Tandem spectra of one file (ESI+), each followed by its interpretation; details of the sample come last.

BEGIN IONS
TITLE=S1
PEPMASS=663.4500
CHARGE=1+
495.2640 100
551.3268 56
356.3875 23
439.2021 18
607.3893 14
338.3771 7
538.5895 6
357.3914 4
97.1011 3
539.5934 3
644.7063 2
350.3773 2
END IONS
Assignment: Neutral formula C42H63O4P ([M+H]+); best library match Tris(2,4-di-tert-butylphenyl)phosphate, SMILES CC(C)(C)c1ccc(OP(=O)(Oc2ccc(C(C)(C)C)cc2C(C)(C)C)Oc2ccc(C(C)(C)C)cc2C(C)(C)C)c(C(C)(C)C)c1. tR 75.5 min.

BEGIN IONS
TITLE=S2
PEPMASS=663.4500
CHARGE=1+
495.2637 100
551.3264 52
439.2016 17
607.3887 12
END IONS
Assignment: C42H63O4P, seen as [M+H]+. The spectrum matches Tris(2,4-di-tert-butylphenyl)phosphate, CC(C)(C)c1ccc(OP(=O)(Oc2ccc(C(C)(C)C)cc2C(C)(C)C)Oc2ccc(C(C)(C)C)cc2C(C)(C)C)c(C(C)(C)C)c1 (MSI level 2). tR 78.7 min.

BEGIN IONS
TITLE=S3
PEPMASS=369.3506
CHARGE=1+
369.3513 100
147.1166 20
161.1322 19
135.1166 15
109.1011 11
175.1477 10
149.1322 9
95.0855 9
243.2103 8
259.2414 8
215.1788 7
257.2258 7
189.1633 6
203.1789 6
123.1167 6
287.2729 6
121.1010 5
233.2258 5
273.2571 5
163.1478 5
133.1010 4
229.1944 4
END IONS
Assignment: The ion is C27H45+. tR 75.3 min.

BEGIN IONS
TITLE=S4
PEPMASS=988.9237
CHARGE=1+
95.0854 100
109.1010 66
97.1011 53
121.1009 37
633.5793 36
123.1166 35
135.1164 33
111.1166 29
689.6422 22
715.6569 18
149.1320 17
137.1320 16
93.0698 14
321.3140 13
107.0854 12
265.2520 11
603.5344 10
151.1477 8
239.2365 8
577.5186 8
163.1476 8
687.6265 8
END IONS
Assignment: triacylglycerol; TG 60:2; C63H118O6; [M+NH4]+. tR 73.5 min.

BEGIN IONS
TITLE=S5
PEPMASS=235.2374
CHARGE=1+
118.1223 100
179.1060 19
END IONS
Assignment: The ion is C12H31N2O2+. tR 81.2 min.

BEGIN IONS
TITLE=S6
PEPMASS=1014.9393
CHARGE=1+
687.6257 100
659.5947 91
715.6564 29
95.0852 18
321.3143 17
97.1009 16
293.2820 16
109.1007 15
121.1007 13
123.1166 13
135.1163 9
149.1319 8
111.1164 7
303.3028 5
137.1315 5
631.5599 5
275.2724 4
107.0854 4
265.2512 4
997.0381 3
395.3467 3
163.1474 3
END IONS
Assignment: [M+NH4]+ of TG 62:3, C65H120O6 (rule-based lipid annotation). Only the total of carbons and double bonds is known. tR 73.3 min.

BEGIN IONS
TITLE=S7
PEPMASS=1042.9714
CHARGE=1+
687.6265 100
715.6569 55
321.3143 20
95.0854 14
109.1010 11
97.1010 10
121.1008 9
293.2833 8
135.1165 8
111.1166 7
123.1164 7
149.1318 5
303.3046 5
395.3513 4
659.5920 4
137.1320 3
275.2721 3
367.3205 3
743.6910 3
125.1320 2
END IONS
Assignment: C67H128NO6+; most likely C67H124O6 as [M+NH4]+. No structure assigned. tR 73.9 min.

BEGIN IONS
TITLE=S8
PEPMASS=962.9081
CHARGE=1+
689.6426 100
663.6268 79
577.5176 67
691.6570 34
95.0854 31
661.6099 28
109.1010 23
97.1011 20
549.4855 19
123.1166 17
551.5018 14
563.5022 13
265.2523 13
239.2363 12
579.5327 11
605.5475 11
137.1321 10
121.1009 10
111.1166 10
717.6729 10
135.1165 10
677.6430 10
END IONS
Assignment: Level 3: TG 58:1 | C61H116O6 | [M+NH4]+. Only the total of carbons and double bonds is known. tR 73.5 min.

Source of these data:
Organism: Homo sapiens
MS platform: LTQ Orbitrap Velos
Time: 0 h
Method: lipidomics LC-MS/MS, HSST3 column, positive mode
Treatment: icMERS-CoV infection
Material: primary lung fibroblasts
Data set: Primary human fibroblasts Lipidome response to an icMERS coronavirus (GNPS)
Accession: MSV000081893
